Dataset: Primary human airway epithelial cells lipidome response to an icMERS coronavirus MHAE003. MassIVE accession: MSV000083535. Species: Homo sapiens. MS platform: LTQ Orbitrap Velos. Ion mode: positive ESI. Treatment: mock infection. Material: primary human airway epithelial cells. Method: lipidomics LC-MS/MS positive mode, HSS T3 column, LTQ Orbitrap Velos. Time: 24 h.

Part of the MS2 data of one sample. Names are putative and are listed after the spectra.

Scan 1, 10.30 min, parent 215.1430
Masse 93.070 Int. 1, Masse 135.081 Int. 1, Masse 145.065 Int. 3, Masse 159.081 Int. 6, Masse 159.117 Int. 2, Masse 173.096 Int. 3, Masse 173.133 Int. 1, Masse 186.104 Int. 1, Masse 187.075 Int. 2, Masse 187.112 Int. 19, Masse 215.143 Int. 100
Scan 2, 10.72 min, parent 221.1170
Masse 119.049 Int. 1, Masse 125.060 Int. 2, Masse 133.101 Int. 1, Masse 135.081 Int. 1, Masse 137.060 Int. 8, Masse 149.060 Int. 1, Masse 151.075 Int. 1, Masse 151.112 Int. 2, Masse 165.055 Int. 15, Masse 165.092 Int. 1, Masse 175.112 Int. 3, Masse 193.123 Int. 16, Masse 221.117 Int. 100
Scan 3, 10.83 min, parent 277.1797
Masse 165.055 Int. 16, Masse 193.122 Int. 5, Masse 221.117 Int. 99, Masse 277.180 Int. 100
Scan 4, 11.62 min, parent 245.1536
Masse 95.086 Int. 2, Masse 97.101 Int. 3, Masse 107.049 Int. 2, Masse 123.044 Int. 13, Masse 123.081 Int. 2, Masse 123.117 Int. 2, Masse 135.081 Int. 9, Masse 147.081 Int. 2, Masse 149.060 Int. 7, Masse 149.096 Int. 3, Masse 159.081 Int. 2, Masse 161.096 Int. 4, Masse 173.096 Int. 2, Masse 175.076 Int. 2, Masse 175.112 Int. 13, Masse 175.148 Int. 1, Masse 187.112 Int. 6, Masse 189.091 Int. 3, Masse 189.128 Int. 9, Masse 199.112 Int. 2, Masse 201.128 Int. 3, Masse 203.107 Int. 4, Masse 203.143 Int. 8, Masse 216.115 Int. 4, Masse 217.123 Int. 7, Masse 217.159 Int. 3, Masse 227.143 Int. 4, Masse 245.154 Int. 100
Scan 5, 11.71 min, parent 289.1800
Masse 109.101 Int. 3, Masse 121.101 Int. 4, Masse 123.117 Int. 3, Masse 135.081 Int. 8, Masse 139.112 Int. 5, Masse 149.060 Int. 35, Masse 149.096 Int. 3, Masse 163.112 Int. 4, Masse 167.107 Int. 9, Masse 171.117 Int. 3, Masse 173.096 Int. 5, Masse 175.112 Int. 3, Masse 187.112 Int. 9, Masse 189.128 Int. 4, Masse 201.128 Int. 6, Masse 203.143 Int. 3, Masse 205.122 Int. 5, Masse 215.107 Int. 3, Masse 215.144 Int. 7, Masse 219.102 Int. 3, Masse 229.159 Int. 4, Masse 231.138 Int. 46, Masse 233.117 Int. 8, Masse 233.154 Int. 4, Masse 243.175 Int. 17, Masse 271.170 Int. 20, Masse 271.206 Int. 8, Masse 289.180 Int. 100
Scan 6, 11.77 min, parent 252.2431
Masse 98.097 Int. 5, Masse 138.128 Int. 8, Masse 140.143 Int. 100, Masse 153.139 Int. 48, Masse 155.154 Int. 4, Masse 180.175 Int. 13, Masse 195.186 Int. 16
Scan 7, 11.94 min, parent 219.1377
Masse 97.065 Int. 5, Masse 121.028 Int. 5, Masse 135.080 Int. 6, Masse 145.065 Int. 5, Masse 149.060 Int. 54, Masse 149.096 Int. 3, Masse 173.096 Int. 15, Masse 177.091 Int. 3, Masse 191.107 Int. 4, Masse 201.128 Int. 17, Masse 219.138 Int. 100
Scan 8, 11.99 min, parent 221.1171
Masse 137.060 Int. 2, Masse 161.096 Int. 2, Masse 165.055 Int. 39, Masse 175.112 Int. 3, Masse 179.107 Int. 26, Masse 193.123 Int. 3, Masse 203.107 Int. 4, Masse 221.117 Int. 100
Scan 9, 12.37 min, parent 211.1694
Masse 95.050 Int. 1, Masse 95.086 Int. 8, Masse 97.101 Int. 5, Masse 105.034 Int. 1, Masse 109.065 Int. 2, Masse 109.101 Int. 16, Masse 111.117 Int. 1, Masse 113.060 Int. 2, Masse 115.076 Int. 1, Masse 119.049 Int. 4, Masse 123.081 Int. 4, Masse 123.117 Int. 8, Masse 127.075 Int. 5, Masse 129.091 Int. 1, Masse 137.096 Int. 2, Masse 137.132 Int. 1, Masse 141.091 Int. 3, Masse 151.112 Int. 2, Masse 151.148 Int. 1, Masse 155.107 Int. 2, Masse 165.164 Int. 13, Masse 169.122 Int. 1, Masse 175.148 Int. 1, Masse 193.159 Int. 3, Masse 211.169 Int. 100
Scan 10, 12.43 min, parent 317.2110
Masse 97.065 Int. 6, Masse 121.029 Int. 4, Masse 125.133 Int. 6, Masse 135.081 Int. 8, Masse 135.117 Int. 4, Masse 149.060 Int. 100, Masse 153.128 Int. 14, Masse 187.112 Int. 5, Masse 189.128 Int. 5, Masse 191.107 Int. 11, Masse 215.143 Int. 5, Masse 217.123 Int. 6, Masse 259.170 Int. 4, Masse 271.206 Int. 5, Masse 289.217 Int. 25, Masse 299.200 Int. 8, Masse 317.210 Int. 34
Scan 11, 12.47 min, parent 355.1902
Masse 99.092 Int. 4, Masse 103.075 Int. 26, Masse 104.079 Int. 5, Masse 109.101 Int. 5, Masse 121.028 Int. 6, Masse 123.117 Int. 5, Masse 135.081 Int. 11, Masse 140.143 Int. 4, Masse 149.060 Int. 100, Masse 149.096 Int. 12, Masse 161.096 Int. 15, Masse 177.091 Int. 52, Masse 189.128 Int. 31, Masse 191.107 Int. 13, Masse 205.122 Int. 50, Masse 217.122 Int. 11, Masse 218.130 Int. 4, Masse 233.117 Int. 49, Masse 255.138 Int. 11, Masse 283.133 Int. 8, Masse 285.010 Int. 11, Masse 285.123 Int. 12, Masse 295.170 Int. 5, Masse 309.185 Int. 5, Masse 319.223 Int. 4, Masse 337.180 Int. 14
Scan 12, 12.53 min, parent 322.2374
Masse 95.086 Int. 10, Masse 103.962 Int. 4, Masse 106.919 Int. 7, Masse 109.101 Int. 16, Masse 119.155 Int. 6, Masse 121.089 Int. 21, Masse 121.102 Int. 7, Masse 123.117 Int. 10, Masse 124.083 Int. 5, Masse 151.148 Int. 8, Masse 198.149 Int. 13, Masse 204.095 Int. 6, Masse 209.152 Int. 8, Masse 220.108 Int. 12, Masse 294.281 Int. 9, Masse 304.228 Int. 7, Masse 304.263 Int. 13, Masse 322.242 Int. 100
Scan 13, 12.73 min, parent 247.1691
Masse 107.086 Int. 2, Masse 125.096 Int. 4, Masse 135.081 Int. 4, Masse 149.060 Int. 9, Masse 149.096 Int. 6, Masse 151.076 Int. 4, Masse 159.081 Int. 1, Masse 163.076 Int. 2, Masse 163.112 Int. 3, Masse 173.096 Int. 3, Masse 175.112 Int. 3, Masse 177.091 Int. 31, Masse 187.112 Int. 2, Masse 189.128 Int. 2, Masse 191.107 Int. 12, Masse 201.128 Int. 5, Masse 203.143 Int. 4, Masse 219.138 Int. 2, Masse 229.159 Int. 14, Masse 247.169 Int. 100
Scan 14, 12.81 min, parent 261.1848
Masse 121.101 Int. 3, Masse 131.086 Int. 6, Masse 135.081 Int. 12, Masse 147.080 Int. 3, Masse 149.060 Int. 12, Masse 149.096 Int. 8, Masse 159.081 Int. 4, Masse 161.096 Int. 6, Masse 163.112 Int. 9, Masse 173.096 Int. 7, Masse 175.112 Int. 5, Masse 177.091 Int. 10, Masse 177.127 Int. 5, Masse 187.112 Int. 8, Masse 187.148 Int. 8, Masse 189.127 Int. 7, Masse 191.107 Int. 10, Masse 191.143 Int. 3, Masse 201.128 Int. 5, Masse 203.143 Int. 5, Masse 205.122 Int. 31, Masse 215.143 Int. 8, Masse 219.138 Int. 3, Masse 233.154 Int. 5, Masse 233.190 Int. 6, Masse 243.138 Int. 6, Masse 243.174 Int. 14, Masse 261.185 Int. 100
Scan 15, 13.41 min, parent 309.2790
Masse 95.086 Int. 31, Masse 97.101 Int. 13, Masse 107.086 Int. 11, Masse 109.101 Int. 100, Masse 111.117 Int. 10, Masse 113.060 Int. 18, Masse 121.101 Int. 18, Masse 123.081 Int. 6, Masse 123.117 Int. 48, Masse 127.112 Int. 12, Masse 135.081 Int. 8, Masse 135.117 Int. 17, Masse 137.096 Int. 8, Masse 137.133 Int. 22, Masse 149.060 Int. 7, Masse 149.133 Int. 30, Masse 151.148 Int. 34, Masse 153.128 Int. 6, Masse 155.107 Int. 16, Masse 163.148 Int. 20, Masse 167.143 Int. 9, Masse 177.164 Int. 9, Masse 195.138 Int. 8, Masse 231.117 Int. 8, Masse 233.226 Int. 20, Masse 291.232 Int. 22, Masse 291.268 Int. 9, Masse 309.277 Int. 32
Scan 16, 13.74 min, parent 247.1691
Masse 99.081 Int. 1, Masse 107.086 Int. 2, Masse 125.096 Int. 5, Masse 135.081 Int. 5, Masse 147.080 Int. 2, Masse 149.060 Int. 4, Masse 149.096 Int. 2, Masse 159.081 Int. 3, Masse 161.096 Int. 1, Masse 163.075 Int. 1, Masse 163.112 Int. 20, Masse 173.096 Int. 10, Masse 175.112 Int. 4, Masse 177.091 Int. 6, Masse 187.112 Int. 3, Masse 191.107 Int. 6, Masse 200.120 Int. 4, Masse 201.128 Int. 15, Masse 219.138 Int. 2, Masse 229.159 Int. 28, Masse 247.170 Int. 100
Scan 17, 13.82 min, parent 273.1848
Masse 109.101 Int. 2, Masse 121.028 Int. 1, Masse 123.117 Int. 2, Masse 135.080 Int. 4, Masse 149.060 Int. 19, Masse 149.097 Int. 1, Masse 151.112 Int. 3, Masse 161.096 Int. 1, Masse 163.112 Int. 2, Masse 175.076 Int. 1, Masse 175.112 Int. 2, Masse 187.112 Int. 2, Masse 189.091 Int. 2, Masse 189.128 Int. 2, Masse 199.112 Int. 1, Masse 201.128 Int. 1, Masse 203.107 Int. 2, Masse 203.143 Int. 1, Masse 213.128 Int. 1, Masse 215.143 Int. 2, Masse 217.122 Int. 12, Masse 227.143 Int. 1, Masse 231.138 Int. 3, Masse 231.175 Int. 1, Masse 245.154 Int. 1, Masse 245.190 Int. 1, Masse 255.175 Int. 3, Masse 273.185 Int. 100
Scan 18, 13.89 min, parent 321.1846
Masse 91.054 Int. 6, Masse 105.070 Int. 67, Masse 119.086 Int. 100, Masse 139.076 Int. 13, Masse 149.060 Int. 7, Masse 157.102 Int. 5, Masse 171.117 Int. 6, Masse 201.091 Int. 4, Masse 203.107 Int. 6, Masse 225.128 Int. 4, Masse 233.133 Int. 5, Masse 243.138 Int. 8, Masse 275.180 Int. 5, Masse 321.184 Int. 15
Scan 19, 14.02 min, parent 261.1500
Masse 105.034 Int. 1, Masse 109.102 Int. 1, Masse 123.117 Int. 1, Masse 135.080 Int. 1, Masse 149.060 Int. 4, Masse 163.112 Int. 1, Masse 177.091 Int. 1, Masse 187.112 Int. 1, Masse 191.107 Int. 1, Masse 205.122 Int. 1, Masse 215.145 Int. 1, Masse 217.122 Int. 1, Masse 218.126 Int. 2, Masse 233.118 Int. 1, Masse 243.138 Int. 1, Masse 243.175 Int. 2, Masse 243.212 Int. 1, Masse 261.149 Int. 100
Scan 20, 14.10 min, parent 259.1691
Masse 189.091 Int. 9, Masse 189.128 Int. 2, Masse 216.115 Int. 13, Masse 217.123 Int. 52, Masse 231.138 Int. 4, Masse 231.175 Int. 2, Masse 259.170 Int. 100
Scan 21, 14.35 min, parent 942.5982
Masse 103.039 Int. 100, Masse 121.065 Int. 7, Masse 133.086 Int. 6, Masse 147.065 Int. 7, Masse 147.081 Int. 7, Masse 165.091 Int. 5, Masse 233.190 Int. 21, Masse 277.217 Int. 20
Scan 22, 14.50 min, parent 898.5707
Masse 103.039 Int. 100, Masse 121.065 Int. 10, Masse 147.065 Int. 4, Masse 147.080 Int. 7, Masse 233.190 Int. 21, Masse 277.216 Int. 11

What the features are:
1 (215.1430): The ion is C15H19O+.
Assigned peaks: 215.143 C15H19O+ precursor; 187.112 C13H15O+ loss of C2H4; 173.133 C13H17+ loss of C2H2O; 173.096 C12H13O+ loss of C3H6; 159.117 C12H15+ loss of C3H4O; 159.081 C11H11O+ loss of C4H8; 145.065 C10H9O+ loss of C5H10; 135.081 C9H11O+ loss of C6H8; 93.070 C7H9+ loss of C8H10O
2 (221.1170): The ion is C13H17O3+.
Assigned peaks: 221.117 C13H17O3+ precursor; 193.123 C12H17O2+ loss of CO; 175.112 C12H15O+ loss of CH2O2; 165.092 C10H13O2+ loss of C3H4O; 165.055 C9H9O3+ loss of C4H8; 151.112 C10H15O+ loss of C3H2O2; 151.075 C9H11O2+ loss of C4H6O; 149.060 C9H9O2+ loss of C4H8O; 137.060 C8H9O2+ loss of C5H8O; 135.081 C9H11O+ loss of C4H6O2; 133.101 C10H13+ loss of C3H4O3; 125.060 C7H9O2+ loss of C6H8O; 119.049 C8H7O+ loss of C5H10O2
3 (277.1797): The ion is C17H25O3+.
Assigned peaks: 277.180 C17H25O3+ precursor; 221.117 C13H17O3+ loss of C4H8; 193.122 C12H17O2+ loss of C5H8O; 165.055 C9H9O3+ loss of C8H16
4 (245.1536): The ion is C16H21O2+.
Assigned peaks: 245.154 C16H21O2+ precursor; 227.143 C16H19O+ loss of H2O; 217.159 C15H21O+ loss of CO; 217.123 C14H17O2+ loss of C2H4; 216.115 C14H16O2+•; 203.143 C14H19O+ loss of C2H2O; 203.107 C13H15O2+ loss of C3H6; 201.128 C14H17O+ loss of C2H4O; 199.112 C14H15O+ loss of C2H6O; 189.128 C13H17O+ loss of C3H4O; 189.091 C12H13O2+ loss of C4H8; 187.112 C13H15O+ loss of C3H6O; 175.148 C13H19+ loss of C3H2O2; 175.112 C12H15O+ loss of C4H6O; 175.076 C11H11O2+ loss of C5H10; 173.096 C12H13O+ loss of C4H8O; 161.096 C11H13O+ loss of C5H8O; 159.081 C11H11O+ loss of C5H10O; 149.096 C10H13O+ loss of C6H8O; 149.060 C9H9O2+ loss of C7H12; 147.081 C10H11O+ loss of C6H10O; 135.081 C9H11O+ loss of C7H10O; 123.117 C9H15+ loss of C7H6O2; 123.081 C8H11O+ loss of C8H10O; 123.044 C7H7O2+ loss of C9H14; 107.049 C7H7O+ loss of C9H14O; 97.101 C7H13+ loss of C9H8O2; 95.086 C7H11+ loss of C9H10O2
5 (289.1800): Best ion formula, uncertain: C18H25O3+.
Assigned peaks: 289.180 C18H25O3+ precursor; 271.170 C18H23O2+ loss of H2O; 243.175 C17H23O+ loss of CH2O2; 233.154 C15H21O2+ loss of C3H4O; 233.117 C14H17O3+ loss of C4H8; 231.138 C15H19O2+ loss of C3H6O; 229.159 C16H21O+ loss of C2H4O2; 219.102 C13H15O3+ loss of C5H10; 215.144 C15H19O+ loss of C3H6O2; 215.107 C14H15O2+ loss of C4H10O; 205.122 C13H17O2+ loss of C5H8O; 203.143 C14H19O+ loss of C4H6O2; 201.128 C14H17O+ loss of C4H8O2; 189.128 C13H17O+ loss of C5H8O2; 187.112 C13H15O+ loss of C5H10O2; 175.112 C12H15O+ loss of C6H10O2; 173.096 C12H13O+ loss of C6H12O2; 171.117 C13H15+ loss of C5H10O3; 167.107 C10H15O2+ loss of C8H10O; 163.112 C11H15O+ loss of C7H10O2; 149.096 C10H13O+ loss of C8H12O2; 149.060 C9H9O2+ loss of C9H16O; 139.112 C9H15O+ loss of C9H10O2; 135.081 C9H11O+ loss of C9H14O2; 123.117 C9H15+ loss of C9H10O3; 121.101 C9H13+ loss of C9H12O3; 109.101 C8H13+ loss of C10H12O3
6 (252.2431): C15H30N3+; most likely C15H29N3 as [M+H]+. No structure assigned.
Assigned peaks: 195.186 C12H23N2+ loss of C3H7N; 180.175 C12H22N+ loss of C3H8N2; 155.154 C9H19N2+ loss of C6H11N; 153.139 C9H17N2+ loss of C6H13N; 140.143 C9H18N+ loss of C6H12N2; 138.128 C9H16N+ loss of C6H14N2; 98.097 C6H12N+ loss of C9H18N2
7 (219.1377): The ion is C14H19O2+.
Assigned peaks: 219.138 C14H19O2+ precursor; 201.128 C14H17O+ loss of H2O; 191.107 C12H15O2+ loss of C2H4; 177.091 C11H13O2+ loss of C3H6; 173.096 C12H13O+ loss of C2H6O; 149.096 C10H13O+ loss of C4H6O; 149.060 C9H9O2+ loss of C5H10; 145.065 C10H9O+ loss of C4H10O; 135.080 C9H11O+ loss of C5H8O; 121.028 C7H5O2+ loss of C7H14; 97.065 C6H9O+ loss of C8H10O
8 (221.1171): The ion is C13H17O3+.
Assigned peaks: 221.117 C13H17O3+ precursor; 203.107 C13H15O2+ loss of H2O; 193.123 C12H17O2+ loss of CO; 179.107 C11H15O2+ loss of C2H2O; 175.112 C12H15O+ loss of CH2O2; 165.055 C9H9O3+ loss of C4H8; 161.096 C11H13O+ loss of C2H4O2; 137.060 C8H9O2+ loss of C5H8O
9 (211.1694): C13H23O2+; most likely C13H22O2 as [M+H]+. No structure assigned.
Candidates for C13H22O2 [M+H]+, with the chance of each: 2-heptyl-3,4-dimethyl-2H-furan-5-one, CCCCCCCC1OC(=O)C(C)=C1C (17%); 5-methyl-3-(5-methylheptyl)furan-2(5H)-one, CCC(C)CCCCC1=CC(C)OC1=O (4%); 3-nonylideneoxolan-2-one, CCCCCCCCC=C1CCOC1=O (3%); other (76%)
Assigned peaks: 211.169 C13H23O2+ precursor; 193.159 C13H21O+ loss of H2O; 175.148 C13H19+ loss of 2 H2O; 169.122 C10H17O2+ loss of C3H6; 165.164 C12H21+ loss of CH2O2; 155.107 C9H15O2+ loss of C4H8; 151.148 C11H19+ loss of C2H4O2; 151.112 C10H15O+ loss of C3H8O; 141.091 C8H13O2+ loss of C5H10; 137.132 C10H17+ loss of C3H6O2; 137.096 C9H13O+ loss of C4H10O; 129.091 C7H13O2+ loss of C6H10; 127.075 C7H11O2+ loss of C6H12; 123.117 C9H15+ loss of C4H8O2; 123.081 C8H11O+ loss of C5H12O; 115.076 C6H11O2+ loss of C7H12; 113.060 C6H9O2+ loss of C7H14; 111.117 C8H15+ loss of C5H8O2; 109.101 C8H13+ loss of C5H10O2; 109.065 C7H9O+ loss of C6H14O; 97.101 C7H13+ loss of C6H10O2; 95.086 C7H11+ loss of C6H12O2; 95.050 C6H7O+ loss of C7H16O
10 (317.2110): The ion is C20H29O3+.
Assigned peaks: 317.210 C20H29O3+ precursor; 299.200 C20H27O2+ loss of H2O; 289.217 C19H29O2+ loss of CO; 271.206 C19H27O+ loss of CH2O2; 259.170 C17H23O2+ loss of C3H6O; 217.123 C14H17O2+ loss of C6H12O; 215.143 C15H19O+ loss of C5H10O2; 191.107 C12H15O2+ loss of C8H14O; 189.128 C13H17O+ loss of C7H12O2; 187.112 C13H15O+ loss of C7H14O2; 153.128 C10H17O+ loss of C10H12O2; 149.060 C9H9O2+ loss of C11H20O; 135.117 C10H15+ loss of C10H14O3; 135.081 C9H11O+ loss of C11H18O2; 125.133 C9H17+ loss of C11H12O3; 121.029 C7H5O2+ loss of C13H24O; 97.065 C6H9O+
11 (355.1902): The ion is C22H27O4+.
Assigned peaks: 337.180 C22H25O3+ loss of H2O; 309.185 C21H25O2+ loss of CH2O2; 295.170 C20H23O2+ loss of C2H4O2; 283.133 C18H19O3+ loss of C4H8O; 255.138 C17H19O2+ loss of C5H8O2; 233.117 C14H17O3+ loss of C8H10O; 217.122 C14H17O2+ loss of C8H10O2; 205.122 C13H17O2+ loss of C9H10O2; 191.107 C12H15O2+ loss of C10H12O2; 189.128 C13H17O+ loss of C9H10O3; 177.091 C11H13O2+ loss of C11H14O2; 161.096 C11H13O+ loss of C11H14O3; 149.096 C10H13O+; 149.060 C9H9O2+; 135.081 C9H11O+; 123.117 C9H15+; 121.028 C7H5O2+; 109.101 C8H13+; 103.075 C5H11O2+
12 (322.2374): The ion is C19H32NO3+.
Assigned peaks: 304.228 C19H30NO2+ loss of H2O; 198.149 C11H20NO2+ loss of C8H12O; 151.148 C11H19+ loss of C8H13NO3; 123.117 C9H15+ loss of C10H17NO3; 121.102 C9H13+; 121.089 C8H11N+•; 109.101 C8H13+; 95.086 C7H11+
13 (247.1691): The ion is C16H23O2+.
Assigned peaks: 247.169 C16H23O2+ precursor; 229.159 C16H21O+ loss of H2O; 219.138 C14H19O2+ loss of C2H4; 203.143 C14H19O+ loss of C2H4O; 201.128 C14H17O+ loss of C2H6O; 191.107 C12H15O2+ loss of C4H8; 189.128 C13H17O+ loss of C3H6O; 187.112 C13H15O+ loss of C3H8O; 177.091 C11H13O2+ loss of C5H10; 175.112 C12H15O+ loss of C4H8O; 173.096 C12H13O+ loss of C4H10O; 163.112 C11H15O+ loss of C5H8O; 163.076 C10H11O2+ loss of C6H12; 159.081 C11H11O+ loss of C5H12O; 151.076 C9H11O2+ loss of C7H12; 149.096 C10H13O+ loss of C6H10O; 149.060 C9H9O2+ loss of C7H14; 135.081 C9H11O+ loss of C7H12O; 125.096 C8H13O+ loss of C8H10O; 107.086 C8H11+ loss of C8H12O2
14 (261.1848): The ion is C17H25O2+.
Assigned peaks: 261.185 C17H25O2+ precursor; 243.174 C17H23O+ loss of H2O; 233.190 C16H25O+ loss of CO; 233.154 C15H21O2+ loss of C2H4; 219.138 C14H19O2+ loss of C3H6; 215.143 C15H19O+ loss of C2H6O; 205.122 C13H17O2+ loss of C4H8; 203.143 C14H19O+ loss of C3H6O; 201.128 C14H17O+ loss of C3H8O; 191.143 C13H19O+ loss of C4H6O; 191.107 C12H15O2+ loss of C5H10; 189.127 C13H17O+ loss of C4H8O; 187.148 C14H19+ loss of C3H6O2; 187.112 C13H15O+ loss of C4H10O; 177.127 C12H17O+ loss of C5H8O; 177.091 C11H13O2+ loss of C6H12; 175.112 C12H15O+ loss of C5H10O; 173.096 C12H13O+ loss of C5H12O; 163.112 C11H15O+ loss of C6H10O; 161.096 C11H13O+ loss of C6H12O; 159.081 C11H11O+ loss of C6H14O; 149.096 C10H13O+ loss of C7H12O; 149.060 C9H9O2+ loss of C8H16; 147.080 C10H11O+ loss of C7H14O; 135.081 C9H11O+ loss of C8H14O; 131.086 C10H11+ loss of C7H14O2; 121.101 C9H13+ loss of C8H12O2
15 (309.2790): C20H37O2+; most likely C20H36O2 as [M+H]+. No structure assigned.
Assigned peaks: 309.277 C20H37O2+ precursor; 291.268 C20H35O+ loss of H2O; 233.226 C17H29+ loss of C3H8O2; 195.138 C12H19O2+ loss of C8H18; 177.164 C13H21+ loss of C7H16O2; 167.143 C11H19O+ loss of C9H18O; 163.148 C12H19+ loss of C8H18O2; 155.107 C9H15O2+ loss of C11H22; 153.128 C10H17O+ loss of C10H20O; 151.148 C11H19+ loss of C9H18O2; 149.133 C11H17+ loss of C9H20O2; 137.133 C10H17+ loss of C10H20O2; 137.096 C9H13O+ loss of C11H24O; 135.117 C10H15+ loss of C10H22O2; 135.081 C9H11O+ loss of C11H26O; 127.112 C8H15O+ loss of C12H22O; 123.117 C9H15+ loss of C11H22O2; 123.081 C8H11O+ loss of C12H26O; 121.101 C9H13+ loss of C11H24O2; 113.060 C6H9O2+ loss of C14H28; 111.117 C8H15+ loss of C12H22O2; 109.101 C8H13+; 107.086 C8H11+; 97.101 C7H13+; 95.086 C7H11+
16 (247.1691): C16H23O2+; most likely C16H22O2 as [M+H]+. No structure assigned.
Assigned peaks: 247.170 C16H23O2+ precursor; 229.159 C16H21O+ loss of H2O; 219.138 C14H19O2+ loss of C2H4; 201.128 C14H17O+ loss of C2H6O; 200.120 C14H16O+•; 191.107 C12H15O2+ loss of C4H8; 187.112 C13H15O+ loss of C3H8O; 177.091 C11H13O2+ loss of C5H10; 175.112 C12H15O+ loss of C4H8O; 173.096 C12H13O+ loss of C4H10O; 163.112 C11H15O+ loss of C5H8O; 163.075 C10H11O2+ loss of C6H12; 161.096 C11H13O+ loss of C5H10O; 159.081 C11H11O+ loss of C5H12O; 149.096 C10H13O+ loss of C6H10O; 149.060 C9H9O2+ loss of C7H14; 147.080 C10H11O+ loss of C6H12O; 135.081 C9H11O+ loss of C7H12O; 125.096 C8H13O+ loss of C8H10O; 107.086 C8H11+ loss of C8H12O2; 99.081 C6H11O+ loss of C10H12O
17 (273.1848): The ion is C18H25O2+.
Assigned peaks: 273.185 C18H25O2+ precursor; 255.175 C18H23O+ loss of H2O; 245.190 C17H25O+ loss of CO; 245.154 C16H21O2+ loss of C2H4; 231.175 C16H23O+ loss of C2H2O; 231.138 C15H19O2+ loss of C3H6; 227.143 C16H19O+ loss of C2H6O; 217.122 C14H17O2+ loss of C4H8; 215.143 C15H19O+ loss of C3H6O; 213.128 C15H17O+ loss of C3H8O; 203.143 C14H19O+ loss of C4H6O; 203.107 C13H15O2+ loss of C5H10; 201.128 C14H17O+ loss of C4H8O; 199.112 C14H15O+ loss of C4H10O; 189.128 C13H17O+ loss of C5H8O; 189.091 C12H13O2+ loss of C6H12; 187.112 C13H15O+ loss of C5H10O; 175.112 C12H15O+ loss of C6H10O; 175.076 C11H11O2+ loss of C7H14; 163.112 C11H15O+ loss of C7H10O; 161.096 C11H13O+ loss of C7H12O; 151.112 C10H15O+ loss of C8H10O; 149.097 C10H13O+ loss of C8H12O; 149.060 C9H9O2+ loss of C9H16; 135.080 C9H11O+ loss of C9H14O; 123.117 C9H15+ loss of C9H10O2; 121.028 C7H5O2+ loss of C11H20; 109.101 C8H13+ loss of C10H12O2
18 (321.1846): The ion is C22H25O2+.
Assigned peaks: 321.184 C22H25O2+ precursor; 275.180 C21H23+ loss of CH2O2; 243.138 C16H19O2+ loss of C6H6; 233.133 C18H17+ loss of C4H8O2; 225.128 C16H17O+ loss of C6H8O; 203.107 C13H15O2+ loss of C9H10; 201.091 C13H13O2+ loss of C9H12; 171.117 C13H15+ loss of C9H10O2; 157.102 C12H13+ loss of C10H12O2; 149.060 C9H9O2+ loss of C13H16; 139.076 C8H11O2+ loss of C14H14; 119.086 C9H11+; 105.070 C8H9+; 91.054 C7H7+
19 (261.1500): The ion is C16H21O3+.
Assigned peaks: 261.149 C16H21O3+ precursor; 243.138 C16H19O2+ loss of H2O; 233.118 C14H17O3+ loss of C2H4; 217.122 C14H17O2+ loss of C2H4O; 205.122 C13H17O2+ loss of C3H4O; 191.107 C12H15O2+ loss of C4H6O; 187.112 C13H15O+ loss of C3H6O2; 177.091 C11H13O2+ loss of C5H8O; 163.112 C11H15O+ loss of C5H6O2; 149.060 C9H9O2+ loss of C7H12O; 135.080 C9H11O+ loss of C7H10O2; 123.117 C9H15+ loss of C7H6O3; 109.102 C8H13+ loss of C8H8O3; 105.034 C7H5O+ loss of C9H16O2
20 (259.1691): The ion is C17H23O2+.
Assigned peaks: 259.170 C17H23O2+ precursor; 231.175 C16H23O+ loss of CO; 231.138 C15H19O2+ loss of C2H4; 217.123 C14H17O2+ loss of C3H6; 216.115 C14H16O2+•; 189.128 C13H17O+ loss of C4H6O; 189.091 C12H13O2+ loss of C5H10
21 (942.5982): C46H88NO18+; most likely C46H84O18 as [M+NH4]+. No structure assigned.
Candidates for C46H84O18 [M+NH4]+, with the chance of each: CCCCCCCCc1ccc(OCCOCCOCCOCCOCCOCCOCCOCCOCCOCCOCCOCCOCCOCCOCCOCC(=O)O)cc1 (31%); CC(C)(C)CC(C)(C)c1ccc(OCCOCCOCCOCCOCCOCCOCCOCCOCCOCCOCCOCCOCCOCCOCCOCC(=O)O)cc1 (in silico) (12%); other (57%)
Assigned peaks: 277.217 C18H29O2+; 233.190 C16H25O+; 165.091 C10H13O2+; 147.081 C10H11O+; 147.065 C6H11O4+; 133.086 C6H13O3+; 121.065 C8H9O+; 103.039 C4H7O3+
22 (898.5707): C44H84NO17+; most likely C44H80O17 as [M+NH4]+. No structure assigned.
Candidates for C44H80O17 [M+NH4]+, with the chance of each: CCCCCCCCc1ccc(OCCOCCOCCOCCOCCOCCOCCOCCOCCOCCOCCOCCOCCOCCOCC(=O)O)cc1 (26%); CC(C)(C)CC(C)(C)c1ccc(OCCOCCOCCOCCOCCOCCOCCOCCOCCOCCOCCOCCOCCOCCOCC(=O)O)cc1 (in silico) (9%); other (65%)
Assigned peaks: 277.216 C18H29O2+; 233.190 C16H25O+; 147.080 C10H11O+; 147.065 C6H11O4+; 121.065 C8H9O+; 103.039 C4H7O3+
